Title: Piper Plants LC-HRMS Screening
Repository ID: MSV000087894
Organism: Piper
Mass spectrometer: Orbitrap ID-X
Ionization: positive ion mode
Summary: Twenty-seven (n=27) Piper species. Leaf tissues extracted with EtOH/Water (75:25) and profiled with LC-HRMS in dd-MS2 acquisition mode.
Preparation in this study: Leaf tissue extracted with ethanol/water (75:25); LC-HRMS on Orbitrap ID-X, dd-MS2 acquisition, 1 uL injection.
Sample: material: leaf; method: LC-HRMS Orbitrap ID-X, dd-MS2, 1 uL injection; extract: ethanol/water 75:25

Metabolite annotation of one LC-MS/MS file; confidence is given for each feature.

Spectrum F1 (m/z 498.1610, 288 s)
207.0656 = 100 = C11H11O4+ | 175.0392 = 59 = C10H7O3+ | 162.9430 = 4 | 147.0441 = 20 = C9H7O2+ | 119.0494 = 9 = C8H7O+
Which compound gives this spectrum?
The ion is C22H28NO12+. Estimated probability 0.96.

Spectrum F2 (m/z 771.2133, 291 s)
587.1520 = 9 = C32H27O11+ | 403.0830 = 7 | 391.0844 = 8 | 379.0821 = 20 = C21H15O7+ | 361.0703 = 8 = C21H13O6+ | 349.0708 = 9 = C20H13O6+ | 337.0708 = 18 = C19H13O6+ | 325.0709 = 15 = C18H13O6+ | 307.0591 = 9 = C18H11O5+ | 283.0616 = 7
209.0791 = 12 | 209.0714 = 15 | 208.0688 = 48 | 207.0653 = 100 = C11H11O4+ | 176.0424 = 14 | 175.0390 = 27 = C10H7O3+ | 167.0702 = 41 = C9H11O3+ | 147.0435 = 9 = C9H7O2+
What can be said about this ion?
The ion is C37H39O18+. Class: Flavonoids. Estimated probability 1.00.

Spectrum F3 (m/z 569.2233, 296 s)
259.0609 = 12 = C14H11O5+ | 247.0590 = 15 = C13H11O5+ | 241.0491 = 8 = C14H9O4+ | 235.0608 = 30 = C12H11O5+ | 229.0496 = 15 = C13H9O4+ | 217.0501 = 32 = C12H9O4+ | 205.0495 = 25 = C11H9O4+ | 203.0709 = 11 = C12H11O3+ | 187.0384 = 9 = C11H7O3+ | 181.0496 = 36 = C9H9O4+
163.0390 = 100 = C9H7O3+ | 151.0387 = 14 = C8H7O3+ | 149.0960 = 9 = C10H13O+ | 139.0390 = 23 = C7H7O3+ | 121.1010 = 44 = C9H13+ | 109.1012 = 16 = C8H13+ | 97.0283 = 14 = C5H5O2+ | 93.0697 = 25 = C7H9+
Best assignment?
The ion is C27H37O13+. Estimated probability 0.99.

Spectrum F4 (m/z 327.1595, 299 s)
175.0757 = 3 | 163.0755 = 41 = C10H11O2+ | 157.0646 = 2 | 151.0754 = 11 = C9H11O2+ | 145.0648 = 8 = C10H9O+ | 137.0597 = 100 = C8H9O2+ | 135.0804 = 15 = C9H11O+ | 133.0647 = 35 = C9H9O+ | 131.0491 = 22 = C9H7O+ | 123.0805 = 2
121.0647 = 6 = C8H9O+ | 109.0648 = 3 | 107.0490 = 3 | 105.0698 = 6 = C8H9+ | 103.0539 = 9 = C8H7+ | 91.0541 = 2
Best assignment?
The ion is C20H23O4+. Estimated probability 1.00.
Ranked candidates: Secoisolariciresinol, COc1cc(CC(CO)C(CO)Cc2ccc(O)c(OC)c2)ccc1O as [M+H-2H2O]+: 30%; COc1ccc2c(c1)CC(C1COc3ccc(OC)cc3C1)CO2 as [M+H]+: 3%; none of these: 67%

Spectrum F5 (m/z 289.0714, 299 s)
231.0657 = 6 = C13H11O4+ (loss of C2H2O2) | 177.0890 = 3 | 171.1387 = 4 | 165.0547 = 5 = C9H9O3+ | 163.0387 = 5 = C9H7O3+ | 151.0391 = 16 = C8H7O3+ | 149.0235 = 9 = C8H5O3+ | 139.0391 = 28 = C7H7O3+ | 137.0232 = 8 = C7H5O3+ | 136.0838 = 10
135.0800 = 5 | 135.0441 = 100 = C8H7O2+ | 127.0391 = 17 = C6H7O3+ | 123.0440 = 52 = C7H7O2+ | 111.0440 = 42 = C6H7O2+ | 107.0493 = 5 = C7H7O+ | 93.0334 = 8 = C6H5O+
What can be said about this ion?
Likely formula C15H12O6 ([M+H]+, ion C15H13O6+). Estimated probability 0.96.
Ranked candidates for C15H12O6 [M+H]+: 2-(3,4-dihydroxyphenyl)-2H-chromene-3,5,7-triol, OC1=Cc2c(O)cc(O)cc2OC1c1ccc(O)c(O)c1: 12%; Oc1ccc2c(c1)OC1c3c(O)cc(O)cc3OC2C1O: 6%; 2-(2,6-dihydroxyphenyl)-5,7-dihydroxy-4H-chromen-3-one, O=C1Cc2c(O)cc(O)cc2OC1c1c(O)cccc1O: 5%; none of these: 77%

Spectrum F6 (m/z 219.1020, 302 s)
201.0909 = 17 = C13H13O2+ (loss of H2O) | 189.0912 = 34 = C12H13O2+ (loss of CH2O) | 186.0677 = 20 = C12H10O2+• | 174.0678 = 97 = C11H10O2+• | 170.0727 = 11 = C12H10O+• | 169.0650 = 17 = C12H9O+ (loss of CH6O2) | 159.0806 = 23 = C11H11O+ (loss of C2H4O2) | 158.0727 = 36 = C11H10O+• | 157.0649 = 31 = C11H9O+ (loss of C2H6O2) | 146.0728 = 12 = C10H10O+•
145.0649 = 12 = C10H9O+ (loss of C3H6O2) | 141.0700 = 79 = C11H9+ (loss of C2H6O3) | 131.0856 = 86 = C10H11+ (loss of C3H4O3) | 131.0493 = 12 = C9H7O+ (loss of C4H8O2) | 129.0699 = 100 = C10H9+ (loss of C3H6O3) | 128.0621 = 14 = C10H8+• | 115.0544 = 14 = C9H7+ | 91.0543 = 26 = C7H7+
What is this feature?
The ion is C13H15O3+. Estimated probability 1.00.

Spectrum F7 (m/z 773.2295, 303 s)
617.1655 = 9 | 587.1548 = 29 | 545.1458 = 14 = C30H25O10+ | 533.1436 = 9 = C29H25O10+ | 409.0920 = 20 = C22H17O8+ | 391.0821 = 60 = C22H15O7+ | 379.0814 = 37 = C21H15O7+ | 373.0711 = 8 = C22H13O6+ | 361.0706 = 14 = C21H13O6+ | 355.0821 = 7 = C19H15O7+
349.0717 = 12 = C20H13O6+ | 337.0712 = 33 = C19H13O6+ | 325.0712 = 33 = C18H13O6+ | 307.0606 = 14 = C18H11O5+ | 295.0597 = 7 = C17H11O5+ | 209.0809 = 35 = C11H13O4+ | 177.0547 = 11 = C10H9O3+ | 167.0704 = 100 = C9H11O3+
What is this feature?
Likely formula C37H40O18 ([M+H]+, ion C37H41O18+). Class: Flavonoids. Estimated probability 1.00.
Ranked candidates for C37H40O18 [M+H]+: COc1cc(CCC(=O)OC2C(c3c(O)c(C4OC(CO)C(O)C(O)C4O)c(O)c4c(=O)cc(-c5ccc(O)cc5)oc34)OCC(O)C2O)cc(OC)c1O (in silico): 10%; COc1cc(CCC(=O)OC2C(c3c(O)c(C4OC(CO)C(O)C(O)C4O)c4oc(-c5ccc(O)cc5)cc(=O)c4c3O)OCC(O)C2O)cc(OC)c1O (in silico): 3%; none of these: 87%

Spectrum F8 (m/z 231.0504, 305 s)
116.0714 = 17 | 109.0291 = 5 = C6H5O2+ | 97.0289 = 100 = C5H5O2+ | 87.0079 = 11 = C3H3O3+ | 85.0288 = 17 = C4H5O2+ | 83.9059 = 6 | 81.0338 = 32 = C5H5O+ | 71.0496 = 7 = C4H7O+ | 69.0337 = 31 = C4H5O+ | 55.9346 = 11
53.0388 = 18 = C4H5+
Best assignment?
Best ion formula, uncertain: C9H11O7+. Estimated probability 0.65.
Ranked candidates for C9H14O9 [M+H-2H2O]+: O=C(O)CC(=O)OCC1OC(O)C(O)C(O)C1O: 11%; none of these: 89%

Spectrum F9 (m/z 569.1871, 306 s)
449.1250 = 8 | 419.1128 = 11 = C24H19O7+ | 395.1131 = 14 | 383.1131 = 10 | 377.1012 = 11 | 365.1023 = 13 | 353.1024 = 22 | 313.0715 = 15 = C17H13O6+ | 301.0725 = 15 | 289.0712 = 14 = C15H13O6+
277.0710 = 10 = C14H13O6+ | 271.0603 = 12 = C15H11O5+ | 259.0607 = 20 = C14H11O5+ | 247.0605 = 17 = C13H11O5+ | 235.0602 = 10 = C12H11O5+ | 217.0500 = 10 = C12H9O4+ | 205.0494 = 9 = C11H9O4+ | 107.0490 = 100 = C7H7O+
Identity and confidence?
Likely formula C26H32O14 ([M+H]+, ion C26H33O14+). Estimated probability 0.97.

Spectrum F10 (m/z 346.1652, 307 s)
210.0886 = 3 | 194.0938 = 100 = C11H14O3+• | 193.0860 = 46 = C11H13O3+ | 181.0859 = 4 | 178.0624 = 12 = C10H10O3+• | 175.0759 = 11 = C11H11O2+ | 167.0703 = 21 = C9H11O3+ | 165.0910 = 5 = C10H13O2+ | 165.0546 = 4 | 163.0754 = 8 = C10H11O2+
162.0676 = 4 | 161.0596 = 58 = C10H9O2+ | 157.0645 = 5 = C11H9O+ | 147.0440 = 3 | 137.0592 = 6 = C8H9O2+ | 133.0646 = 22 = C9H9O+ | 115.0544 = 5 = C9H7+ | 105.0695 = 14 = C8H9+
Which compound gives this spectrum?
The ion is C19H24NO5+. Estimated probability 0.98.

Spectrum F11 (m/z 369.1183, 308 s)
207.0653 = 96 = C11H11O4+ | 207.0421 = 2 | 175.0392 = 100 = C10H7O3+ | 147.0441 = 41 = C9H7O2+ | 127.0390 = 4 | 119.0492 = 27 = C8H7O+ | 91.0543 = 7 = C7H7+ | 81.0335 = 2 | 69.0335 = 22 = C4H5O+
What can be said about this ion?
The ion is C17H21O9+. Class: Cinnamic acids and derivatives. Estimated probability 1.00.

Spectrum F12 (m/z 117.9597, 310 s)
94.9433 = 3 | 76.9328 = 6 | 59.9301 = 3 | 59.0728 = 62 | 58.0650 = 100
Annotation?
Not annotated.

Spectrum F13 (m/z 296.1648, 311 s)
296.1649 = 2 = C19H22NO2+ precursor | 251.1069 = 74 = C17H15O2+ (loss of C2H7N) | 236.0836 = 5 | 221.0964 = 2 | 219.0808 = 51 = C16H11O+ (loss of C3H11NO) | 195.0806 = 3 = C14H11O+ | 191.0856 = 16 = C15H11+ | 58.0651 = 100 = C3H8N+
What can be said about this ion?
Level 3: related to the [M]+ ion of Magnoflorine, COc1ccc2c(c1O)-c1c(O)c(OC)cc3c1C(C2)[N+](C)(C)CC3, with -CH2O2 (-46.0055 Da). 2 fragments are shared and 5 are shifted. Ion formula C19H22NO2+. Treat the relationship as a lead only.

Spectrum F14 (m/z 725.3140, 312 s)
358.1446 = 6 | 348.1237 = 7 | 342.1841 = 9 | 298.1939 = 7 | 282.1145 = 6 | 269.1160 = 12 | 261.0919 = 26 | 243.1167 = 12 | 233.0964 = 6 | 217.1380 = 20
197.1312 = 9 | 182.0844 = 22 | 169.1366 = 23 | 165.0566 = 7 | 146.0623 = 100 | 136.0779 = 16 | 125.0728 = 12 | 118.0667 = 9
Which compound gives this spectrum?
No annotation.

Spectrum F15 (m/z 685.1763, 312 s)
489.9875 = 6 | 445.1123 = 13 = C22H21O10+ | 433.0958 = 7 = C17H21O13+ | 427.1035 = 83 = C22H19O9+ | 409.0936 = 31 | 391.0817 = 28 = C22H15O7+ | 379.0822 = 21 = C21H15O7+ | 367.0780 = 7 | 355.0817 = 23 = C19H15O7+ | 337.0713 = 44 = C19H13O6+
325.0686 = 11 | 309.0758 = 11 = C18H13O5+ | 307.0620 = 17 | 121.0283 = 100 = C7H5O2+ | 91.9209 = 5
Which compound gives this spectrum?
Likely formula C33H32O16 ([M+H]+, ion C33H33O16+). Class: Flavonoids. Estimated probability 0.98.
Ranked candidates for C33H32O16 [M+H]+: O=C(OC1C(c2c(O)c(C3OCC(O)C(O)C3O)c3oc(-c4ccc(O)cc4)cc(=O)c3c2O)OC(CO)C(O)C1O)c1ccc(O)cc1 (in silico): 7%; O=C(OC1C(c2c(O)c(C3OCC(O)C(O)C3O)c(O)c3c(=O)cc(-c4ccc(O)cc4)oc23)OC(CO)C(O)C1O)c1ccc(O)cc1 (in silico): 6%; none of these: 87%

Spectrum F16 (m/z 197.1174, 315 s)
179.1081 = 19 | 161.0973 = 15 | 135.1179 = 25 | 133.1021 = 90 | 121.0655 = 5 = C8H9O+ (loss of C3H8O2) | 119.0863 = 11 = C9H11+ (loss of C2H6O3) | 109.1019 = 8 = C8H13+ (loss of C3H4O3) | 109.0656 = 10 = C7H9O+ (loss of C4H8O2) | 107.0861 = 100 = C8H11+ (loss of C3H6O3) | 105.0705 = 47 = C8H9+ (loss of C3H8O3)
95.0497 = 15 = C6H7O+ | 93.0704 = 43 = C7H9+ | 91.0547 = 35 = C7H7+ | 81.0702 = 13 = C6H9+ | 79.0546 = 13 = C6H7+ | 67.0546 = 12 = C5H7+ | 59.0495 = 6 = C3H7O+ | 55.0546 = 7 = C4H7+
Identity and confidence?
Likely formula C11H16O3 ([M+H]+, ion C11H17O3+). Estimated probability 0.95.
Ranked candidates for C11H16O3 [M+H]+: Loliolide, CC1(C)CC(O)CC2(C)OC(=O)C=C12: 28%; 9-ethyl-8-hydroxy-4-oxatricyclo[5.2.1.02,6]decan-3-one, CCC1C(O)C2CC1C1C(=O)OCC21: 9%; 8-hydroxy-5,5-dimethyl-4-oxatricyclo[5.2.1.02,6]decan-3-one, CC1(C)OC(=O)C2C3CC(O)C(C3)C21: 7%; 8-ethyl-9-hydroxy-4-oxatricyclo[5.2.1.02,6]decan-3-one, CCC1C(O)C2CC1C1COC(=O)C21: 6%; none of these: 50%

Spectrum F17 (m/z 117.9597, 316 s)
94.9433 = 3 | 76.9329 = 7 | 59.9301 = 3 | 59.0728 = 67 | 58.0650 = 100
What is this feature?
No annotation.

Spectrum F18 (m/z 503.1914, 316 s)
323.1285 = 9 = C20H19O4+ | 311.1291 = 13 | 292.1103 = 7 | 291.1028 = 19 | 279.1032 = 16 | 263.1070 = 7 = C18H15O2+ | 259.0759 = 6 = C18H11O2+ | 251.1073 = 22 = C17H15O2+ | 219.0813 = 6 | 199.0756 = 15 = C13H11O2+
187.0756 = 8 = C12H11O2+ | 175.0759 = 42 = C11H11O2+ | 163.0754 = 7 = C10H11O2+ | 161.0599 = 16 = C10H9O2+ | 137.0599 = 100 = C8H9O2+ | 97.0281 = 7 = C5H5O2+ | 85.0283 = 14 = C4H5O2+ | 69.0333 = 6 = C4H5O+
What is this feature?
The ion is C26H31O10+. Estimated probability 1.00.

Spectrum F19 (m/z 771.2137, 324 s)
457.1111 = 7 = C23H21O10+ | 427.1022 = 5 = C22H19O9+ | 415.1007 = 7 = C21H19O9+ | 409.0918 = 8 = C22H17O8+ | 397.0912 = 5 = C21H17O8+ | 391.0817 = 10 = C22H15O7+ | 379.0815 = 12 = C21H15O7+ | 349.0703 = 6 = C20H13O6+ | 337.0706 = 17 = C19H13O6+ | 325.0707 = 6 = C18H13O6+
313.0711 = 17 = C17H13O6+ | 307.0608 = 6 = C18H11O5+ | 249.0761 = 6 = C13H13O5+ | 217.0502 = 6 = C12H9O4+ | 207.0654 = 100 = C11H11O4+ | 175.0393 = 41 = C10H7O3+ | 147.0442 = 10 = C9H7O2+ | 119.0492 = 5 = C8H7O+
Which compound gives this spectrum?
The ion is C37H39O18+. Class: Flavonoids. Estimated probability 1.00.

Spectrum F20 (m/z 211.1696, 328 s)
135.1168 = 28 = C10H15+ (loss of C3H8O2) | 133.1011 = 14 = C10H13+ (loss of C3H10O2) | 123.0803 = 12 = C8H11O+ (loss of C5H12O) | 121.1010 = 11 = C9H13+ (loss of C4H10O2) | 119.0854 = 17 | 109.1010 = 100 = C8H13+ | 109.0647 = 11 = C7H9O+ | 107.0854 = 36 = C8H11+ | 95.0853 = 54 = C7H11+ | 93.0697 = 19 = C7H9+
91.0540 = 10 = C7H7+ | 83.0490 = 13 = C5H7O+ | 81.0697 = 49 = C6H9+ | 79.0540 = 10 = C6H7+ | 69.0697 = 18 = C5H9+ | 69.0333 = 15 = C4H5O+ | 67.0540 = 49 = C5H7+ | 55.0541 = 33 = C4H7+
Annotation?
The ion is C13H23O2+. Estimated probability 1.00.

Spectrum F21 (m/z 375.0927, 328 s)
316.8278 = 5 | 145.0508 = 5 | 133.1707 = 5 | 127.0389 = 91 = C6H7O3+ | 109.0282 = 100 = C6H5O2+ | 103.0389 = 23 = C4H7O3+ | 99.0439 = 71 = C5H7O2+ | 97.0282 = 85 = C5H5O2+ | 95.0850 = 6 = C7H11+ | 87.0080 = 7 = C3H3O3+
85.0283 = 59 = C4H5O2+ | 81.0333 = 68 = C5H5O+ | 71.0493 = 7 = C4H7O+ | 69.0333 = 21 = C4H5O+
Annotation?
The ion is C15H19O11+. Estimated probability 0.98.

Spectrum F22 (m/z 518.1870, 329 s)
231.0506 = 13 = C9H11O7+ | 213.0399 = 9 = C9H9O6+ | 199.0752 = 5 = C13H11O2+ | 159.0289 = 23 = C6H7O5+ | 147.0294 = 5 = C5H7O5+ | 145.0630 = 3 | 145.0495 = 14 = C6H9O4+ | 129.0182 = 10 = C5H5O4+ | 127.0389 = 100 = C6H7O3+ | 109.0283 = 93 = C6H5O2+
105.0181 = 22 = C3H5O4+ | 103.0390 = 8 = C4H7O3+ | 99.0439 = 24 = C5H7O2+ | 97.0283 = 42 = C5H5O2+ | 91.0541 = 86 = C7H7+ | 87.0075 = 20 = C3H3O3+ | 85.0283 = 52 = C4H5O2+ | 81.0334 = 28 = C5H5O+
What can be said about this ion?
Likely formula C22H28O13 ([M+NH4]+, ion C22H32NO13+). Estimated probability 0.99.

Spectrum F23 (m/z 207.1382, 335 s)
149.0958 = 6 = C10H13O+ (loss of C3H6O) | 149.0233 = 7 | 147.0441 = 21 | 119.0855 = 7 = C9H11+ (loss of C4H8O2) | 119.0490 = 46 = C8H7O+ (loss of C5H12O) | 116.9720 = 7 | 115.9640 = 36 | 107.0852 = 10 = C8H11+ | 105.0700 = 7 = C8H9+ | 98.9613 = 8
95.0851 = 7 = C7H11+ | 95.0490 = 5 = C6H7O+ | 91.0540 = 100 = C7H7+ | 89.8679 = 4 | 81.0698 = 7 = C6H9+ | 79.0542 = 7 = C6H7+ | 67.0541 = 5 = C5H7+
Annotation?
The ion is C13H19O2+. Estimated probability 1.00.

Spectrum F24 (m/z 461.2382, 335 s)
213.1849 = 8 = C13H25O2+ | 195.1746 = 10 = C13H23O+ | 177.1639 = 100 = C13H21+ | 149.1320 = 4 = C11H17+ | 137.1324 = 6 = C10H17+ | 135.1164 = 7 = C10H15+ | 127.0394 = 6 = C6H7O3+ | 125.0961 = 5 = C8H13O+ | 121.1010 = 36 = C9H13+ | 111.0800 = 6 = C7H11O+
109.1008 = 4 | 107.0852 = 20 = C8H11+ | 99.0801 = 13 = C6H11O+ | 95.0852 = 18 = C7H11+ | 87.0075 = 4 = C3H3O3+ | 85.0281 = 10 = C4H5O2+ | 81.0695 = 7 = C6H9+ | 69.0693 = 4 = C5H9+
Annotation?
The ion is C22H37O10+. Estimated probability 1.00.

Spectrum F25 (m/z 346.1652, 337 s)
194.0938 = 100 = C11H14O3+• | 193.0860 = 62 = C11H13O3+ | 181.0859 = 5 = C10H13O3+ | 179.0706 = 5 = C10H11O3+ | 178.0626 = 13 = C10H10O3+• | 175.0755 = 21 = C11H11O2+ | 167.0704 = 20 = C9H11O3+ | 165.0910 = 5 = C10H13O2+ | 163.0754 = 7 = C10H11O2+ | 161.0598 = 69 = C10H9O2+
157.0648 = 7 = C11H9O+ | 147.0804 = 5 = C10H11O+ | 147.0440 = 5 = C9H7O2+ | 143.0493 = 6 = C10H7O+ | 137.0598 = 9 = C8H9O2+ | 133.0648 = 39 = C9H9O+ | 115.0543 = 6 = C9H7+ | 105.0699 = 23 = C8H9+
Identity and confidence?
The ion is C19H24NO5+. Estimated probability 0.98.

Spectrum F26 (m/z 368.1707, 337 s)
209.0811 = 8 = C11H13O4+ | 177.0544 = 6 = C10H9O3+ | 167.0704 = 100 = C9H11O3+ | 142.0863 = 18 = C7H12NO2+ | 114.0550 = 11 = C5H8NO2+ | 97.0285 = 5 = C5H5O2+ | 87.0072 = 3 | 85.0280 = 9 = C4H5O2+
What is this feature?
The ion is C18H26NO7+. Estimated probability 0.99.

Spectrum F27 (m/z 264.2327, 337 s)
264.2329 = 100 = C17H30NO+ precursor | 189.1639 = 27 = C14H21+ (loss of C3H9NO) | 151.1110 = 8 = C10H15O+ | 149.1324 = 60 = C11H17+ | 147.1171 = 22 = C11H15+ | 133.1013 = 30 = C10H13+ | 121.1009 = 23 = C9H13+ | 119.0857 = 29 = C9H11+ | 109.1010 = 10 = C8H13+ | 107.0854 = 32 = C8H11+
106.0365 = 7 | 105.0697 = 31 = C8H9+ | 95.0854 = 14 = C7H11+ | 93.0696 = 32 = C7H9+ | 81.0697 = 22 = C6H9+ | 70.0651 = 15 = C4H8N+ | 69.0698 = 10 = C5H9+ | 58.0650 = 20 = C3H8N+
Annotation?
Likely formula C17H29NO ([M+H]+, ion C17H30NO+). Estimated probability 0.77.

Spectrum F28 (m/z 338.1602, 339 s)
325.8197 = 3 | 179.0704 = 15 = C10H11O3+ | 142.0863 = 35 = C7H12NO2+ | 137.0598 = 100 = C8H9O2+ | 136.0317 = 2 | 114.0549 = 32 = C5H8NO2+ | 97.0283 = 3 | 96.0445 = 4 | 87.0440 = 2 | 86.0599 = 10 = C4H8NO+
86.0247 = 2 | 69.0333 = 4
What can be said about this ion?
The ion is C17H24NO6+. Estimated probability 0.99.

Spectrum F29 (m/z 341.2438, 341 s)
171.1494 = 24 = C9H19N2O+ | 154.1227 = 100 = C9H16NO+ | 153.1388 = 3 | 137.0963 = 5 = C9H13O+ | 125.0964 = 2 | 109.1011 = 12 = C8H13+ | 97.1011 = 3 | 95.0854 = 3 | 93.0699 = 2 | 69.0697 = 3
67.0540 = 3
Annotation?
Likely formula C18H32N2O4 ([M+H]+, ion C18H33N2O4+). Class: Fatty Acyls. Estimated probability 0.94.
